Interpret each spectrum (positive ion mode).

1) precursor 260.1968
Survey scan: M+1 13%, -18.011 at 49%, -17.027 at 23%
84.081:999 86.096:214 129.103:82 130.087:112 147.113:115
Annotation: H-Lys-Leu-OH, C12H25N3O3, [M+H]+, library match (level 2). SMILES CC(C)CC(NC(=O)C(N)CCCCN)C(=O)O The isomer Lysyl-Isoleucine (CCC(C)C(NC(=O)C(N)CCCCN)C(=O)O) fits about as well. It comes off at 787 s. Collision energy 50.
Assigned peaks: m/z 147.113 C6H15N2O2+; m/z 130.087 C6H12NO2+; m/z 129.103 C6H13N2O+; m/z 86.096 C5H12N+; m/z 84.081 C5H10N+

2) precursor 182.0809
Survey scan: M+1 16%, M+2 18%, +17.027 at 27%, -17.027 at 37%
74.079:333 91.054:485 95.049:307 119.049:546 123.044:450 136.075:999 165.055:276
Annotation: [M+H]+, C9H11NO3, NC(Cc1ccc(O)cc1)C(=O)O, Tyrosine [level 2]. It comes off at 787 s. Collision energy 50.
Assigned peaks: m/z 165.055 C9H9O3+ (NH3 lost); m/z 136.075 C8H10NO+ (CH2O2 lost); m/z 123.044 C7H7O2+ (C2H5NO lost); m/z 119.049 C8H7O+ (CH5NO2 lost); m/z 95.049 C6H7O+ (C3H5NO2 lost); m/z 91.054 C7H7+ (C2H5NO3 lost)

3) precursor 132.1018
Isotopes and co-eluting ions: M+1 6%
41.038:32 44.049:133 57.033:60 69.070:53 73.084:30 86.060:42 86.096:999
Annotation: Tentative: Leucine (C6H13NO2, [M+H]+), CC(C)CC(N)C(=O)O, or a close isomer. The isomer Norleucine (CCCCC(N)C(=O)O) fits about as well. It comes off at 787 s. Collision energy 50.
Assigned peaks: m/z 86.096 C5H12N+ (CH2O2 lost); m/z 69.070 C5H9+ (CH5NO2 lost); m/z 44.049 C2H6N+ (C4H8O2 lost); m/z 41.038 C3H5+ (C3H9NO2 lost)

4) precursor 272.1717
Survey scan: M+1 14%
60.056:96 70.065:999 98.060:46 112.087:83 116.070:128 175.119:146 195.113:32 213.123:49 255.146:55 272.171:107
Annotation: C11H22N5O3+; most likely C11H21N5O3 as [M+H]+. No structure assigned. Likely class: Carboxylic acids and derivatives. (p = 0.99). It comes off at 787 s. Collision energy 50.
Possible structures for C11H21N5O3 [M+H]+ (probability): NC(N)=NCCCC(N)C(=O)N1CCCC1C(=O)O (0.40); Prolylarginine, N=C(N)NCCCC(NC(=O)C1CCCN1)C(=O)O (0.07); none of these (0.53)
Assigned peaks: m/z 272.171 precursor; m/z 255.146 C11H19N4O3+ (NH3 lost); m/z 213.123 C10H17N2O3+ (CH5N3 lost); m/z 175.119 C6H15N4O2+ (C5H7NO lost); m/z 116.070 C5H10NO2+; m/z 112.087 C5H10N3+; m/z 98.060 C5H8NO+; m/z 70.065 C4H8N+

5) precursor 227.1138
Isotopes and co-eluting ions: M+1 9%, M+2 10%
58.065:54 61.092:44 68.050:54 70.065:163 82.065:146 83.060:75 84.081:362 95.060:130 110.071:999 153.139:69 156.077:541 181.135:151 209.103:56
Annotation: C9H15N4O3+; most likely C9H14N4O3 as [M+H]+. No structure assigned. Likely class: Carboxylic acids and derivatives. (p = 1.00). It comes off at 787 s. Collision energy 50.
Possible structures for C9H14N4O3 [M+H]+ (probability): Alanylhistidine, CC(N)C(=O)NC(Cc1cnc[nH]1)C(=O)O (0.45); Carnosine, NCCC(=O)NC(Cc1cnc[nH]1)C(=O)O (0.04); none of these (0.51)
Assigned peaks: m/z 209.103 C9H13N4O2+ (H2O lost); m/z 156.077 C6H10N3O2+ (C3H5NO lost); m/z 110.071 C5H8N3+; m/z 95.060 C5H7N2+; m/z 84.081 C5H10N+; m/z 83.060 C4H7N2+; m/z 82.065 C5H8N+; m/z 70.065 C4H8N+; m/z 68.050 C4H6N+; m/z 58.065 C3H8N+

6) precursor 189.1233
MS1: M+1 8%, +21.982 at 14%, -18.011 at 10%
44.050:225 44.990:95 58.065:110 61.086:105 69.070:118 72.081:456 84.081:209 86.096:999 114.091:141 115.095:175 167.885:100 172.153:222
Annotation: Composition C8H17N2O3+; not identified further. Likely class: Carboxylic acids and derivatives. May be an in-source fragment. (p = 0.98). It comes off at 787 s. Collision energy 50.
Assigned peaks: m/z 114.091 C6H12NO+ (C2H5NO2 lost); m/z 86.096 C5H12N+; m/z 84.081 C5H10N+; m/z 72.081 C4H10N+; m/z 69.070 C5H9+; m/z 58.065 C3H8N+; m/z 44.050 C2H6N+

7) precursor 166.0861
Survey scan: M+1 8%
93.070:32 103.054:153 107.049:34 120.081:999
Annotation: [M+H]+ of Phenylalanine (C9H11NO2); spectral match. NC(Cc1ccccc1)C(=O)O. It comes off at 788 s. Collision energy 50.
Assigned peaks: m/z 120.081 C8H10N+ (CH2O2 lost); m/z 107.049 C7H7O+ (C2H5NO lost); m/z 103.054 C8H7+ (CH5NO2 lost); m/z 93.070 C7H9+ (C2H3NO2 lost)

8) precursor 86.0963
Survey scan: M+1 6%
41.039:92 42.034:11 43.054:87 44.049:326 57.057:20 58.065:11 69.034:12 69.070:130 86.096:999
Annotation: Composition C5H12N+; not identified further. May be an in-source fragment. (p = 1.00). It comes off at 788 s. Collision energy 50.
Assigned peaks: m/z 86.096 precursor; m/z 69.070 C5H9+ (NH3 lost); m/z 44.049 C2H6N+ (C3H6 lost); m/z 43.054 C3H7+ (C2H5N lost); m/z 41.039 C3H5+ (C2H7N lost)

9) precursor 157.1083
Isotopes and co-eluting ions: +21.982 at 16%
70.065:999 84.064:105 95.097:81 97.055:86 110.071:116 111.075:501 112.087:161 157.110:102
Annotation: Composition C6H13N4O+; not identified further. Likely class: Carboxylic acids and derivatives. (p = 1.00). It comes off at 788 s. Collision energy 50.
Possible structures (probability): Arginine, NC(N)=NCCCC(N)C(=O)O as [M+H-H2O]+ (0.30); 1-carbamimidoylpyrrolidine-2-carboxamide, N=C(N)N1CCCC1C(N)=O as [M+H]+ (0.08); 2-(2-oxopiperidin-3-yl)guanidine, NC(N)=NC1CCCNC1=O as [M+H]+ (0.06); 3-amino-2-oxopiperidine-1-carboximidamide, N=C(N)N1CCCC(N)C1=O as [M+H]+ (0.05); none of these (0.51)
Assigned peaks: m/z 157.110 precursor; m/z 112.087 C5H10N3+ (CH3NO lost); m/z 110.071 C5H8N3+ (CH5NO lost); m/z 70.065 C4H8N+ (C2H5N3O lost)

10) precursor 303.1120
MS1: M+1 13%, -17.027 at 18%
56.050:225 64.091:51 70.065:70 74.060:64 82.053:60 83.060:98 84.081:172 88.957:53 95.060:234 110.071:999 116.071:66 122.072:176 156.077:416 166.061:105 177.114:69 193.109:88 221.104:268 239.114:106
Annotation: C11H19N4O4S+; most likely C11H18N4O4S as [M+H]+. No structure assigned. Likely class: Carboxylic acids and derivatives. (p = 0.99). It comes off at 789 s. Collision energy 50.
Possible structures for C11H18N4O4S [M+H]+ (probability): CS(=O)CCC(N)C(=O)NC(Cc1cnc[nH]1)C(=O)O (in silico) (0.22); none of these (0.78)
Assigned peaks: m/z 239.114 C10H15N4O3+ (CH4OS lost); m/z 221.104 C10H13N4O2+ (CH6O2S lost); m/z 193.109 C9H13N4O+; m/z 166.061 C7H8N3O2+; m/z 156.077 C6H10N3O2+; m/z 122.072 C6H8N3+; m/z 116.071 C5H10NO2+; m/z 110.071 C5H8N3+; m/z 95.060 C5H7N2+; m/z 84.081 C5H10N+; m/z 83.060 C4H7N2+; m/z 74.060 C3H8NO+; m/z 70.065 C4H8N+; m/z 56.050 C3H6N+

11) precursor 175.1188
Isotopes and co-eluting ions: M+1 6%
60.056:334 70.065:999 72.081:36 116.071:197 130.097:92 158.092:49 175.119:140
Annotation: C6H14N4O2, seen as [M+H]+. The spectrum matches Arginine, N=C(N)NCCCC(N)C(=O)O (MSI level 2). Compound class: Organic acids and derivatives / Carboxylic acids and derivatives. It comes off at 789 s. Collision energy 50.
Assigned peaks: m/z 175.119 precursor; m/z 158.092 C6H12N3O2+ (NH3 lost); m/z 130.097 C5H12N3O+ (CH3NO lost); m/z 116.071 C5H10NO2+ (*CCCC(N)C(=O)O); m/z 72.081 C4H10N+; m/z 70.065 C4H8N+

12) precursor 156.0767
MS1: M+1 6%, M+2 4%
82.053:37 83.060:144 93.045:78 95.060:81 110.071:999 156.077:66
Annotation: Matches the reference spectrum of histidine. Formula C6H9N3O2, ion [M+H]+, structure NC(Cc1cnc[nH]1)C(=O)O. Belongs to Organic acids and derivatives / Carboxylic acids and derivatives. May be an in-source fragment of scan 10. It comes off at 789 s. Collision energy 50.
Assigned peaks: m/z 156.077 precursor; m/z 110.071 C5H8N3+ histidine immonium; m/z 95.060 C5H7N2+ (CH3NO2 lost); m/z 93.045 C5H5N2+ (CH5NO2 lost); m/z 83.060 C4H7N2+ (*Cc1cnc[nH]1)

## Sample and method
Source: Escherichia coli
Acquired on: Thermo Orbitrap Exploris 240
Strain: clinical isolate
Time: 4 h
Treatment: untreated growth control
Material: culture supernatant
Dataset: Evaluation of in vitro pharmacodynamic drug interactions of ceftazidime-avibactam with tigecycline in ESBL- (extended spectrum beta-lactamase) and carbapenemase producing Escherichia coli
